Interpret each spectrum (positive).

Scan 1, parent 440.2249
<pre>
• 143.1057|100.0 [C8H15O2+]
• 125.0952|65.9 [C8H13O+]
• 97.1005|39.5 [C7H13+]
• 115.0746|32.0 [C6H11O2+]
• 149.0224|16.6 [C8H5O3+]
• 83.0851|10.1 [C6H11+]
• 107.0848|5.8 [C8H11+]
• 127.1107|4.2 [C8H15O+]
• 81.0695|4.0
• 109.1004|3.8
• 167.0331|3.8
• 97.0641|3.2
• 101.0589|3.1
• 85.0643|2.9
• 95.0850|2.6
• 111.1161|2.3
• 128.1139|1.9
• 93.0693|1.8
</pre>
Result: Ion C22H34NO8+, likely [M+NH4]+ of C22H30O8; structure open. Eluted at 540 s.

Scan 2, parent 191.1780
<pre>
• 135.1158|100.0 [C10H15+ (loss of C4H8)]
• 191.1780|35.8 [C14H23+ precursor]
• 121.1003|28.8 [C9H13+ (loss of C5H10)]
• 107.0848|23.0 [C8H11+ (loss of C6H12)]
• 83.0851|16.3 [C6H11+]
• 149.1314|11.9 [C11H17+ (loss of C3H6)]
• 119.0847|9.7 [C9H11+ (loss of C5H12)]
• 93.0692|9.2 [C7H9+ (loss of C7H14)]
• 109.1004|6.0 [C8H13+ (loss of C6H10)]
• 105.9622|5.7
• 95.0848|5.1 [C7H11+ (loss of C7H12)]
• 91.0536|4.3 [C7H7+]
• 105.0691|4.1 [C8H9+ (loss of C6H14)]
• 133.1002|3.8
• 97.1005|2.5
• 123.1159|2.1
• 79.0538|2.0
• 120.0925|1.8
</pre>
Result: Ion formula C14H23+; adduct and structure open. Eluted at 554 s.

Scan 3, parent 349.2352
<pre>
• 189.1261|100.0 [C13H17O+]
• 95.0849|93.6 [C7H11+]
• 149.0224|92.9 [C8H5O3+]
• 83.0851|86.7 [C6H11+]
• 107.0847|81.8 [C8H11+]
• 109.1005|78.2 [C8H13+]
• 121.1003|61.6 [C9H13+]
• 119.0847|59.5 [C9H11+]
• 147.1159|56.7 [C11H15+]
• 289.1777|53.5 [C18H25O3+ (loss of C3H8O)]
• 133.1002|51.3 [C10H13+]
• 93.0693|49.7 [C7H9+]
• 81.0695|49.5 [C6H9+]
• 331.2254|47.4 [C21H31O3+ (loss of H2O)]
• 191.1052|43.4 [C12H15O2+]
• 97.1005|42.5 [C7H13+]
• 145.1002|42.5 [C11H13+]
• 349.2351|42.1 [C21H33O4+ precursor]
</pre>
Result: Ion formula C21H33O4+; adduct and structure open. Eluted at 546 s.

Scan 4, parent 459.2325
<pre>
• 459.2314|100.0 [C24H36NaO7+ precursor]
• 333.1287|32.6 [C16H22NaO6+]
• 185.1134|12.5 [C8H18NaO3+]
• 189.0145|11.3 [C8H6NaO4+]
• 109.1004|8.7 [C8H13+]
• 95.0849|8.1 [C7H11+]
• 331.1131|7.5 [C16H20NaO6+]
• 183.0976|7.3 [C8H16NaO3+]
• 107.0848|7.2 [C8H11+]
• 317.1339|6.8 [C16H22NaO5+]
• 81.0695|6.7 [C6H9+]
• 121.1003|6.5 [C9H13+]
• 123.1160|5.5 [C9H15+]
• 93.0693|5.2 [C7H9+]
• 135.1159|5.0 [C10H15+]
• 133.1003|4.6 [C10H13+]
• 119.0848|4.4 [C9H11+]
• 105.0692|4.1 [C8H9+]
</pre>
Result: Ion C24H36NaO7+, likely [M+Na]+ of C24H36O7; structure open. Eluted at 542 s.

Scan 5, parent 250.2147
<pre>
• 208.2046|100.0 [C14H26N+ (loss of C2H2O)]
• 250.2147|55.1 [C16H28NO+ precursor]
• 135.1159|38.0 [C10H15+]
• 191.1781|25.6 [C14H23+ (loss of C2H5NO)]
• 209.1886|22.6 [C14H25O+ (loss of C2H3N)]
• 138.0904|20.4 [C8H12NO+]
• 107.0848|13.4 [C8H11+]
• 152.1423|11.6 [C10H18N+ (loss of C6H10O)]
• 121.1004|8.5 [C9H13+]
• 153.1264|8.1 [C10H17O+ (loss of C6H11N)]
• 83.0851|7.8 [C6H11+]
• 124.1112|7.1 [C8H14N+]
• 95.0849|6.3 [C7H11+]
• 149.1315|6.2 [C11H17+]
• 194.1524|5.7 [C12H20NO+ (loss of C4H8)]
• 109.1004|5.4 [C8H13+]
• 227.0940|5.4
• 93.0693|4.8 [C7H9+]
</pre>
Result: Ion formula C16H28NO+; adduct and structure open. Eluted at 549 s.

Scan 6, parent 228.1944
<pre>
• 95.0849|100.0 [C7H11+]
• 175.1470|78.4 [C13H19+ (loss of 2 H2O + NH3)]
• 109.1005|64.0 [C8H13+]
• 81.0695|40.0 [C6H9+]
• 83.0851|38.7 [C6H11+]
• 193.1575|33.9 [C13H21O+ (loss of H2O + NH3)]
• 97.1006|28.0 [C7H13+]
• 163.9392|23.8
• 133.1003|23.3 [C10H13+ (loss of C3H13NO2)]
• 119.0848|17.7 [C9H11+]
• 181.9497|17.4
• 228.1946|15.9 [C13H26NO2+ precursor]
• 151.1471|13.4 [C11H19+ (loss of C2H7NO2)]
• 147.1159|13.0 [C11H15+ (loss of C2H11NO2)]
• 111.0797|11.6 [C7H11O+]
• 211.1679|11.3 [C13H23O2+ (loss of NH3)]
• 186.9549|11.3
• 93.0693|10.7 [C7H9+]
</pre>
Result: Ion formula C13H26NO2+; adduct and structure open. Class: Fatty Acyls. Eluted at 542 s.

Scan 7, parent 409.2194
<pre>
• 149.0224|100.0 [C8H5O3+]
• 111.1161|89.2 [C8H15+]
• 129.1265|80.4 [C8H17O+]
• 115.0746|59.8 [C6H11O2+]
• 167.0328|13.7 [C8H7O4+]
• 97.0642|5.9 [C6H9O+]
• 83.0851|3.3
• 133.0850|2.1
• 147.1370|1.2
</pre>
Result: Ion C22H33O7+, likely [M+H]+ of C22H32O7; structure open. Eluted at 552 s.

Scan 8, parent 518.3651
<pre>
• 89.0592|100.0
• 133.0851|62.5
• 147.0793|39.9 [C10H11O+]
• 121.0640|28.5 [C8H9O+]
• 161.0950|28.4 [C11H13O+]
• 133.0640|27.7 [C9H9O+]
• 87.0436|27.0 [C4H7O2+]
• 483.3289|26.8 [C27H47O7+ (loss of H2O + NH3)]
• 359.2046|26.3 [C18H31O7+]
• 289.2145|23.8
• 159.0643|21.5 [C7H11O4+]
• 245.1886|21.2 [C17H25O+]
• 177.1111|17.9
• 399.2354|17.2
• 205.1210|16.9 [C13H17O2+]
• 149.0950|14.2 [C10H13O+]
• 83.0851|14.0 [C6H11+]
• 165.0900|14.0 [C10H13O2+]
</pre>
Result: Ion C27H52NO8+, likely [M+NH4]+ of C27H48O8; structure open. Eluted at 537 s.

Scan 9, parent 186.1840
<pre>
• 186.1840|100.0 [C11H24NO+ precursor]
• 130.1582|22.3 [C8H20N+ (loss of C3H4O)]
• 130.1218|11.9 [C7H16NO+ (loss of C4H8)]
• 121.9654|1.1
• 128.1425|0.5
</pre>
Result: Ion C11H24NO+, likely [M+H]+ of C11H23NO; structure open. Class: Carboxylic acids and derivatives. Eluted at 544 s.
Candidates for C11H23NO [M+H]+, with the chance of each: N,N-dibutylpropanamide, CCCCN(CCCC)C(=O)CC 31% | not listed 69%

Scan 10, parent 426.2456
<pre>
• 129.1264|100.0 [C8H17O+]
• 111.1160|78.3 [C8H15+]
• 149.0223|67.1 [C8H5O3+]
• 115.0745|50.6 [C6H11O2+]
• 167.0327|18.3 [C8H7O4+]
• 97.0641|3.9
• 83.0850|2.4
• 133.0849|2.3
• 147.1369|2.3
• 277.1408|1.2
</pre>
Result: Ion formula C22H36NO7+; adduct and structure open. Eluted at 552 s.

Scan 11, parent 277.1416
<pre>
• 149.0224|100.0 [C8H5O3+]
• 111.1161|50.0 [C8H15+]
• 219.1114|45.4
• 129.1264|22.1 [C8H17O+]
• 83.0851|4.6 [C6H11+]
• 121.1003|3.3
• 123.1160|3.3
• 133.1001|3.3
• 95.0848|3.3
• 171.1366|3.0
• 259.2036|2.8
• 109.1004|2.8
• 173.1314|2.8
• 167.0325|2.7
• 135.1157|2.7
• 81.0695|2.7
• 259.1671|2.7
• 119.0847|2.6
</pre>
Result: Ion formula C16H21O4+; adduct and structure open. Eluted at 551 s.
Candidates for C16H22O5 [M+H-H2O]+, with the chance of each: Mono(2-ethyl-5-hydroxyhexyl)phthalate, CCC(CCC(C)O)COC(=O)c1ccccc1C(=O)O 18% | not listed 82%

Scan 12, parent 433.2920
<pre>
• 143.0693|100.0 [C7H11O3+]
• 373.1234|65.1
• 83.0487|29.6 [C5H7O+]
• 95.0849|23.8 [C7H11+]
• 81.0695|19.9 [C6H9+]
• 275.0872|19.5
• 125.0588|18.8 [C7H9O2+]
• 119.0848|18.0 [C9H11+]
• 109.1004|17.3 [C8H13+]
• 107.0848|16.5 [C8H11+]
• 135.1159|16.1 [C10H15+]
• 97.0642|15.9 [C6H9O+]
• 121.1004|15.1 [C9H13+]
• 93.0693|14.0 [C7H9+]
• 175.1471|13.3 [C13H19+]
• 133.1002|13.2 [C10H13+]
• 159.1158|13.1 [C12H15+]
• 105.0692|12.0 [C8H9+]
</pre>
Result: Ion formula C26H41O5+; adduct and structure open. Eluted at 547 s.

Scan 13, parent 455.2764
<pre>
• 95.0849|100.0 [C7H11+]
• 93.0693|86.2 [C7H9+]
• 107.0849|72.4 [C8H11+]
• 109.1005|65.8 [C8H13+]
• 125.0953|63.4 [C8H13O+]
• 133.1003|58.0 [C10H13+]
• 81.0695|55.1 [C6H9+]
• 105.0693|49.6 [C8H9+]
• 121.1004|47.9 [C9H13+]
• 145.1002|44.6 [C11H13+]
• 119.0849|42.3 [C9H11+]
• 159.1158|37.4 [C12H15+]
• 137.1316|37.4 [C10H17+]
• 437.3080|37.3
• 147.1159|35.5 [C11H15+]
• 135.1159|35.4 [C10H15+]
• 123.1159|34.4 [C9H15+]
• 91.0536|34.2 [C7H7+]
</pre>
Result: Ion formula C28H39O5+; adduct and structure open. Eluted at 541 s.

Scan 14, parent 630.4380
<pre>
• 131.0695|100.0 [C6H11O3+]
• 117.0902|16.9 [C6H13O2+]
• 103.0748|14.2 [C5H11O2+]
• 189.1108|7.8 [C9H17O4+]
• 175.1319|6.7 [C9H19O3+]
• 101.0590|6.0 [C5H9O2+]
• 115.0747|5.0 [C6H11O2+]
• 233.1738|3.0
• 87.0434|2.3
• 247.1521|2.2
• 99.0799|2.0
• 101.0954|1.9
• 97.0643|1.9
• 85.0645|1.9
• 119.0848|1.8
• 219.1583|1.6
• 109.0641|1.4
• 89.0592|1.4
</pre>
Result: Ion C30H64NO12+, likely [M+NH4]+ of C30H60O12; structure open. Eluted at 538 s.
Candidates for C30H60O12 [M+NH4]+, with the chance of each: CC(O)COC(C)COC(C)COC(C)COC(C)COC(C)COC(C)COC(C)COC(C)COC(C)C(=O)O (in silico) 9% | CC(O)COC(C)COC(C)COC(C)COC(C)COC(C)COC(C)COC(C)COC(C)COCCC(=O)O 6% | not listed 85%

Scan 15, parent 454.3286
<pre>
• 125.0953|100.0 [C8H13O+]
• 454.3300|86.9 [C29H44NO3+ precursor]
• 107.0848|76.1 [C8H11+]
• 436.3189|70.0 [C29H42NO2+ (loss of H2O)]
• 147.0795|61.8 [C10H11O+]
• 187.1469|60.9 [C14H19+]
• 121.1003|59.7 [C9H13+]
• 119.0848|56.5 [C9H11+]
• 133.1003|54.3 [C10H13+]
• 93.0693|52.7 [C7H9+]
• 121.0640|50.4 [C8H9O+]
• 135.1159|48.8 [C10H15+]
• 95.0849|47.6 [C7H11+]
• 147.1158|47.5 [C11H15+]
• 159.1158|45.6 [C12H15+]
• 105.0692|45.4 [C8H9+]
• 109.1004|43.8 [C8H13+]
• 145.1003|43.3 [C11H13+]
</pre>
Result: Ion formula C29H44NO3+; adduct and structure open. Eluted at 544 s.

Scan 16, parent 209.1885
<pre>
• 209.1885|100.0 [C14H25O+ precursor]
• 153.1263|58.3 [C10H17O+ (loss of C4H8)]
• 125.0952|33.8 [C8H13O+ (loss of C6H12)]
• 135.1158|28.1 [C10H15+ (loss of C4H10O)]
• 95.0848|27.3 [C7H11+]
• 107.0847|17.2 [C8H11+]
• 83.0850|15.2 [C6H11+]
• 109.1004|15.2 [C8H13+]
• 85.1006|12.4 [C6H13+]
• 121.1003|9.6 [C9H13+ (loss of C5H12O)]
• 167.1419|9.5 [C11H19O+ (loss of C3H6)]
• 191.1780|8.2 [C14H23+ (loss of H2O)]
• 111.0797|7.8 [C7H11O+ (loss of C7H14)]
• 97.0641|5.0 [C6H9O+]
• 151.1470|4.7 [C11H19+ (loss of C3H6O)]
• 93.0693|4.5 [C7H9+]
• 81.0694|3.9 [C6H9+]
• 139.1107|3.9 [C9H15O+ (loss of C5H10)]
</pre>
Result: Ion formula C14H25O+; adduct and structure open. Eluted at 554 s.
Candidates for C14H26O2 [M+H-H2O]+, with the chance of each: 2,4,7,9-Tetramethyl-5-decyne-4,7-diol, CC(C)CC(C)(O)C#CC(C)(O)CC(C)C 30% | not listed 70%

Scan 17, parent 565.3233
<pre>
• 547.3133|100.0 [C33H43N2O5+ (loss of H2O)]
• 463.2560|33.7 [C28H35N2O4+]
• 85.0643|29.9 [C5H9O+]
• 529.3020|20.1 [C33H41N2O4+ (loss of 2 H2O)]
• 435.2610|10.6 [C27H35N2O3+]
• 437.2764|6.0 [C27H37N2O3+]
• 244.1317|5.1 [C15H18NO2+]
• 503.3230|3.4
• 501.3091|2.8
• 190.0848|2.0
• 109.1004|1.7
• 481.2649|1.6
• 176.1056|1.6
• 475.3296|1.5
• 162.0904|1.3
• 485.3131|1.3
• 119.0848|1.2
• 246.1832|1.2
</pre>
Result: Ion formula C33H45N2O6+; adduct and structure open. Eluted at 553 s.

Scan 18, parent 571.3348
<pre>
• 571.3348|100.0 [C32H47N2O7+ precursor]
• 553.3232|41.2 [C32H45N2O6+ (loss of H2O)]
• 100.0750|14.1 [C5H10NO+]
• 233.1521|7.4 [C15H21O2+]
• 95.0485|7.2 [C6H7O+]
• 525.3287|6.3 [C31H45N2O5+ (loss of CH2O2)]
• 204.1007|5.7 [C12H14NO2+]
• 157.1000|5.7 [C12H13+]
• 123.0795|5.5 [C8H11O+]
• 175.1103|5.5 [C12H15O+]
• 408.2499|5.5 [C26H34NO3+]
• 436.2449|5.1 [C27H34NO4+]
• 454.2568|5.1 [C27H36NO5+]
• 81.0695|4.9 [C6H9+]
• 119.0848|4.5 [C9H11+]
• 95.0850|4.5 [C7H11+]
• 105.0692|4.3 [C8H9+]
• 93.0693|4.3 [C7H9+]
</pre>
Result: Formula only (level 4): ion C32H47N2O7+; adduct uncertain. Eluted at 545 s.

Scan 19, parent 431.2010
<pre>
• 431.1990|100.0 [C22H32NaO7+ precursor]
• 159.0642|32.2 [C7H11O4+]
• 157.0846|14.4 [C8H13O3+]
• 303.0819|13.7 [C14H16NaO6+]
• 175.0957|13.5 [C8H15O4+]
• 83.0851|12.8 [C6H11+]
• 95.0849|11.2 [C7H11+]
• 93.0693|9.4 [C7H9+]
• 109.1004|9.3 [C8H13+]
• 315.1414|9.1 [C15H23O7+]
• 111.0797|8.2 [C7H11O+]
• 139.0744|8.2 [C8H11O2+]
• 107.0848|7.2 [C8H11+]
• 81.0695|7.1 [C6H9+]
• 213.1100|7.1 [C11H17O4+]
• 121.0639|6.6 [C8H9O+]
• 89.0591|6.3 [C4H9O2+]
• 155.0665|5.8 [C6H12NaO3+]
</pre>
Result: Ion C22H32NaO7+, likely [M+Na]+ of C22H32O7; structure open. Eluted at 555 s.

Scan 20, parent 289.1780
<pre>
• 289.1782|100.0 [C18H25O3+ precursor]
• 167.1056|59.7 [C10H15O2+]
• 121.1004|49.3 [C9H13+]
• 271.1678|39.6 [C18H23O2+ (loss of H2O)]
• 93.0693|27.2 [C7H9+]
• 107.0849|24.2 [C8H11+]
• 109.1005|22.2 [C8H13+]
• 95.0849|21.7 [C7H11+]
• 81.0695|19.0 [C6H9+]
• 149.0951|18.8 [C10H13O+]
• 145.1002|18.4 [C11H13+]
• 159.1157|17.7 [C12H15+]
• 119.0848|15.9 [C9H11+]
• 105.0693|15.5 [C8H9+]
• 133.1003|15.0 [C10H13+]
• 109.0642|14.6 [C7H9O+]
• 149.0589|14.5 [C9H9O2+]
• 121.0642|14.0 [C8H9O+]
</pre>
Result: Ion formula C18H25O3+; adduct and structure open. Eluted at 542 s.

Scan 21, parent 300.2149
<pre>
• 216.1582|100.0 [C11H22NO3+ (loss of C5H8O)]
• 170.1528|77.0 [C10H20NO+]
• 254.2102|21.8 [C15H28NO2+ (loss of CH2O2)]
• 153.1264|20.2 [C10H17O+]
• 152.1424|13.1 [C10H18N+]
• 282.2768|12.6
• 85.0643|10.4 [C5H9O+]
• 198.1481|8.4 [C11H20NO2+]
• 142.0854|8.1 [C7H12NO2+]
• 141.1264|6.5 [C9H17O+]
• 135.1161|6.1 [C10H15+]
• 95.0850|5.2 [C7H11+]
• 146.1035|5.2
• 98.0959|4.7 [C6H12N+]
• 97.0643|4.6 [C6H9O+]
• 81.0696|4.5 [C6H9+]
• 93.0693|4.5 [C7H9+]
• 111.0799|4.4 [C7H11O+]
</pre>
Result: Ion C16H30NO4+, likely [M+H]+ of C16H29NO4; structure open. Class: Carboxylic acids and derivatives. Eluted at 551 s.

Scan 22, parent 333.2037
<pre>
• 149.0952|100.0 [C10H13O+]
• 333.2030|18.4 [C20H29O4+ precursor]
• 255.1727|18.0 [C18H23O+ (loss of C2H6O3)]
• 121.1004|15.7 [C9H13+]
• 107.0848|15.3 [C8H11+]
• 243.1010|15.2
• 109.0641|15.0 [C7H9O+]
• 197.1311|10.2 [C15H17+]
• 119.0848|10.2 [C9H11+]
• 105.0692|10.1 [C8H9+]
• 189.1260|10.0 [C13H17O+]
• 157.1001|9.6 [C12H13+]
• 109.1004|9.5 [C8H13+]
• 133.1003|8.9 [C10H13+]
• 135.0794|8.2 [C9H11O+]
• 171.1157|8.1 [C13H15+]
• 95.0849|8.0 [C7H11+]
• 215.1421|7.7 [C15H19O+]
</pre>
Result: Ion formula C20H29O4+; adduct and structure open. Eluted at 555 s.

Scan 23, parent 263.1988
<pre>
• 147.1159|100.0 [C11H15+]
• 107.0848|78.6 [C8H11+]
• 105.0692|77.2 [C8H9+]
• 121.1003|73.9 [C9H13+]
• 81.0695|66.8 [C6H9+]
• 119.0847|58.5 [C9H11+]
• 95.0849|51.0 [C7H11+]
• 93.0693|42.8 [C7H9+]
• 263.1993|40.5 [C17H27O2+ precursor]
• 109.1004|36.0 [C8H13+]
• 151.0744|34.0 [C9H11O2+]
• 133.1002|30.6 [C10H13+]
• 161.1316|30.5 [C12H17+]
• 123.1160|26.8 [C9H15+]
• 135.1159|23.4 [C10H15+]
• 109.0639|22.4 [C7H9O+]
• 83.0853|22.1 [C6H11+]
• 245.1887|20.3 [C17H25O+ (loss of H2O)]
</pre>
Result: Ion formula C17H27O2+; adduct and structure open. Eluted at 546 s.

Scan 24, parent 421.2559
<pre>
• 135.1159|100.0 [C10H15+]
• 127.1109|73.6 [C8H15O+]
• 149.0224|73.6 [C8H5O3+]
• 109.1005|65.5 [C8H13+]
• 107.0848|51.3 [C8H11+]
• 121.1003|41.0 [C9H13+]
• 95.0849|32.5 [C7H11+]
• 83.0851|28.3 [C6H11+]
• 93.0693|21.6 [C7H9+]
• 81.0695|18.5 [C6H9+]
• 153.1263|16.7 [C10H17O+]
• 167.0325|15.1 [C8H7O4+]
• 209.1887|14.7 [C14H25O+]
• 119.0847|13.6 [C9H11+]
• 149.1315|13.4 [C11H17+]
• 191.1782|12.0 [C14H23+]
• 111.1160|10.1 [C8H15+]
• 421.2539|9.6 [C24H37O6+ precursor]
</pre>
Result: Ion formula C24H37O6+; adduct and structure open. Eluted at 551 s.

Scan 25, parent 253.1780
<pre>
• 197.1159|100.0 [C11H17O3+ (loss of C4H8)]
• 253.1782|39.3 [C15H25O3+ precursor]
• 95.0485|14.0 [C6H7O+]
• 179.1055|7.4 [C11H15O2+ (loss of C4H10O)]
• 113.0589|5.9 [C6H9O2+]
• 109.1005|3.0
• 235.1678|3.0
• 189.1625|2.7
• 98.9835|2.6
• 95.0849|2.5
• 137.0952|2.4
• 111.0797|2.3
• 151.1108|2.2
• 119.0847|2.2
• 207.1730|2.1
• 133.1002|2.0
• 81.0695|1.6
• 83.0851|1.6
</pre>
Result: Ion C15H25O3+, likely [M+H]+ of C15H24O3; structure open. Eluted at 555 s.

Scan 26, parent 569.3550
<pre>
• 468.2715|100.0 [C28H38NO5+]
• 450.2610|98.0 [C28H36NO4+]
• 87.0435|16.3 [C4H7O2+]
• 551.3449|15.0 [C33H47N2O5+ (loss of H2O)]
• 422.2665|6.6 [C27H36NO3+]
• 382.2346|4.4 [C24H32NO3+]
• 354.2408|4.2 [C23H32NO2+]
• 84.0803|3.3
• 569.3525|3.0 [C33H49N2O6+ precursor]
• 88.0468|2.6
• 244.1681|2.4
• 85.0644|2.2
• 404.2560|1.9
• 177.1263|1.9
• 95.0850|1.8
• 408.2543|1.8
• 121.1003|1.8
• 93.0693|1.8
</pre>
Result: Level 4: C33H49N2O6+. Eluted at 538 s.

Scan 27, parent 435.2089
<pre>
• 435.2096|100.0 [C18H37NaO8P+ precursor]
• 155.0668|34.7 [C6H12NaO3+]
• 335.1207|31.7 [C12H25NaO7P+]
• 146.9807|27.3 [C2H5NaO4P+]
• 235.0327|16.6 [C6H13NaO6P+]
• 164.9913|5.3 [C2H7NaO5P+]
• 265.0795|4.6
• 217.0222|4.3 [C6H11NaO5P+]
• 203.0428|2.2 [C6H13NaO4P+]
• 221.0535|2.1 [C6H15NaO5P+]
• 321.1413|1.8 [C12H27NaO6P+]
• 109.1005|1.1
• 95.0848|1.0
• 81.0695|0.9
• 143.0694|0.9
• 107.0849|0.8
• 133.1002|0.7
• 121.1002|0.7
</pre>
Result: Level 3: related to the [M+Na]+ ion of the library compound, CCCCOCCOP(=O)(OCCOCCCC)OCCOCCC(C)O, with -H2 (-2.0157 Da). (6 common, 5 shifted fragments) Formula C18H37O8P, [M+Na]+. Probably two fewer hydrogens (one more ring or double bond); the site is not known. The formula is firmer than the structure. Eluted at 550 s.

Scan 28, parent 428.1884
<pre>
• 189.0898|100.0 [C12H13O2+]
• 159.0643|61.6 [C7H11O4+]
• 105.0328|29.4 [C7H5O+]
• 231.1002|27.0 [C14H15O3+]
• 161.0587|24.5 [C10H9O2+]
• 249.1105|23.4 [C14H17O4+]
• 224.1057|16.1 [C15H14NO+]
• 351.1419|13.3 [C18H23O7+ (loss of C2H7NO2)]
• 291.1209|11.9 [C16H19O5+]
• 171.0793|11.3 [C12H11O+]
• 129.1266|10.1 [C8H17O+]
• 111.1161|9.3 [C8H15+]
• 133.0639|8.9 [C9H9O+]
• 115.0746|8.1 [C6H11O2+]
• 161.0950|6.9 [C11H13O+]
• 309.1310|6.4 [C16H21O6+]
• 145.0640|6.3 [C10H9O+]
• 117.0538|6.2 [C5H9O3+]
</pre>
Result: Ion C20H30NO9+, likely [M+NH4]+ of C20H26O9; structure open. Eluted at 549 s.

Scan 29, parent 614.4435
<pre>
• 115.0747|100.0 [C6H11O2+]
• 117.0903|95.2 [C6H13O2+]
• 175.1319|37.5 [C9H19O3+]
• 97.0642|21.0 [C6H9O+]
• 233.1732|14.5 [C12H25O4+]
• 131.0696|7.4 [C6H11O3+]
• 99.0797|6.1 [C6H11O+]
• 167.1060|5.5 [C10H15O2+]
• 552.3472|5.4
• 121.1001|5.0 [C9H13+]
• 101.0954|5.0 [C6H13O+]
• 173.1164|4.6 [C9H17O3+]
• 93.0693|4.4 [C7H9+]
• 107.0847|4.3 [C8H11+]
• 81.0696|4.1 [C6H9+]
• 109.1006|4.1 [C8H13+]
• 95.0487|3.5
• 85.0643|3.5
</pre>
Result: Ion C30H64NO11+, likely [M+NH4]+ of C30H60O11; structure open. Class: Organooxygen compounds. Eluted at 543 s.
Candidates for C30H60O11 [M+NH4]+, with the chance of each: CC(O)COC(C)COC(C)COC(C)COC(C)COC(C)COC(C)COC(C)COC(C)COCC1CO1 (in silico) 14% | CC(CO)OCC(C)OCC(C)OCC(C)OCC(C)OCC(C)OCC(C)OCC(C)OCC(C)OCC1CO1 (in silico) 3% | not listed 83%

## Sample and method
Source given for the study: environmental samples
Instrument: Q Exactive
Preparation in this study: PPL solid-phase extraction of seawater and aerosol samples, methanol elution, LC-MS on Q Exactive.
Sample metadata: extract: PPL solid-phase extraction, methanol elution; time: bloom 2A
Data set: IIN - MART2018 Sea Spray Aerosol
